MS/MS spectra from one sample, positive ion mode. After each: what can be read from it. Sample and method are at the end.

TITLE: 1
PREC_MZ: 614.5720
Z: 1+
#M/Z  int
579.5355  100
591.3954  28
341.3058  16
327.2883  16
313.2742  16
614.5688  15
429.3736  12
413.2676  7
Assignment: Ion formula probably C37H76NO5+. RT 8.5 min.

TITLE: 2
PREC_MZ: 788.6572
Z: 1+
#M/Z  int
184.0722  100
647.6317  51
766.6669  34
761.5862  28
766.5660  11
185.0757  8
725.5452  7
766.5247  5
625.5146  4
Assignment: Composition C45H91NO7P+; not identified further. Class: Glycerophospholipids. (p = 0.96). RT 8.9 min.

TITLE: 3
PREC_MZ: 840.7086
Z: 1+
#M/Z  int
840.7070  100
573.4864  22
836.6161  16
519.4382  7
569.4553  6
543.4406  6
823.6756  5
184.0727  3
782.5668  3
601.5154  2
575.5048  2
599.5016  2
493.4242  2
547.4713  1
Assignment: [M+NH4]+ of TG 50:6, C53H90O6 (rule-based lipid annotation). RT 9.7 min.

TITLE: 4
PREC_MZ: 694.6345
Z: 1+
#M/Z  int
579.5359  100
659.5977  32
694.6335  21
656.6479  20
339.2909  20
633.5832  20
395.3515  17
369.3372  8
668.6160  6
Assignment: DG 40:2, C43H80O5, [M+NH4]+; diacylglycerol by its class-specific fragments. RT 9.0 min.

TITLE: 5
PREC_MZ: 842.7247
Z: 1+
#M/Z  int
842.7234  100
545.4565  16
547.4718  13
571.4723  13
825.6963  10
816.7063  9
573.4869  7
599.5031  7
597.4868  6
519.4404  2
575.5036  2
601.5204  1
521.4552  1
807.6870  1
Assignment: Composition C53H96NO6+; not identified further. Class: Glycerolipids. (p = 1.00). RT 9.8 min.

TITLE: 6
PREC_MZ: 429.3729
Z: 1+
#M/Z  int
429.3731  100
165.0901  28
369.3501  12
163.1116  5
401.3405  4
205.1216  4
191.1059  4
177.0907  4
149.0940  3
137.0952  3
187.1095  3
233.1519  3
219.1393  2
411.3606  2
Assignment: Composition C29H49O2+; not identified further. (p = 0.92). RT 9.8 min.

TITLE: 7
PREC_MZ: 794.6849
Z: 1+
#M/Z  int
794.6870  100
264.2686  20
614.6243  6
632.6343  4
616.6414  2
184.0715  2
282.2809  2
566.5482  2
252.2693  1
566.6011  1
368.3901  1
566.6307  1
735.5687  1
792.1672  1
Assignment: Ion C48H92NO7+, likely [M+H-H2O]+ of C48H93NO8; structure open. Class: Sphingolipids. (p = 0.96). RT 8.4 min.

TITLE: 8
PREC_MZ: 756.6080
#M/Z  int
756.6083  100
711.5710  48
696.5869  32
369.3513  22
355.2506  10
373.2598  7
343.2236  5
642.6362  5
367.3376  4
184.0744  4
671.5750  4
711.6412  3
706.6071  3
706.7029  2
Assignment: No confident match or formula. RT 9.3 min.

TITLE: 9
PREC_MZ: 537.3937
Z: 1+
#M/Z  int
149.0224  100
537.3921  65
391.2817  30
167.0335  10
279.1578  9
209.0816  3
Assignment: Composition C35H53O4+; not identified further. (p = 0.97). RT 8.7 min.

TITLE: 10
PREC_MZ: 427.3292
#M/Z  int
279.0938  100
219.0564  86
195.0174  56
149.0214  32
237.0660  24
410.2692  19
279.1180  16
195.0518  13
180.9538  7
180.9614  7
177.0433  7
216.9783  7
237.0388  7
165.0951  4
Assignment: Unknown. RT 8.4 min.

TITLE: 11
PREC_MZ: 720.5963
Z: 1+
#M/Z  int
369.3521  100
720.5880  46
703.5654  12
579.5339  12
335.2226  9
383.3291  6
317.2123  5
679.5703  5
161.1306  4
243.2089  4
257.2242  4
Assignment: Ion C47H78NO4+, likely [M+NH4]+ of C47H74O4; structure open. Class: Steroids and steroid derivatives. (p = 0.96). RT 8.9 min.
Candidates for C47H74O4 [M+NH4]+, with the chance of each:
0.60 CCCCCC(O)C=CC1C(=O)C=CC1CC=CCCCC(=O)OC1CCC2(C)C(=CCC3C2CCC2(C)C(C(C)CCCC(C)C)CCC32)C1
0.40 not listed

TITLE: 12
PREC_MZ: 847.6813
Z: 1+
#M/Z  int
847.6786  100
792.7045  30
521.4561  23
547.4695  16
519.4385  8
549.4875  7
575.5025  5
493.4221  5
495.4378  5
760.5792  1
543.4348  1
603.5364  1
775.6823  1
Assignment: Ion formula probably C53H92NaO6+. RT 9.9 min.

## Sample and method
Sample origin: Mus musculus
Time: 10 months
Treatment: maternal control diet plus BPA
Material: plasma
Study: Metabolomics Workbench ST000670 - GNPS - Exposure to high fat diets and bisphenol
Accession: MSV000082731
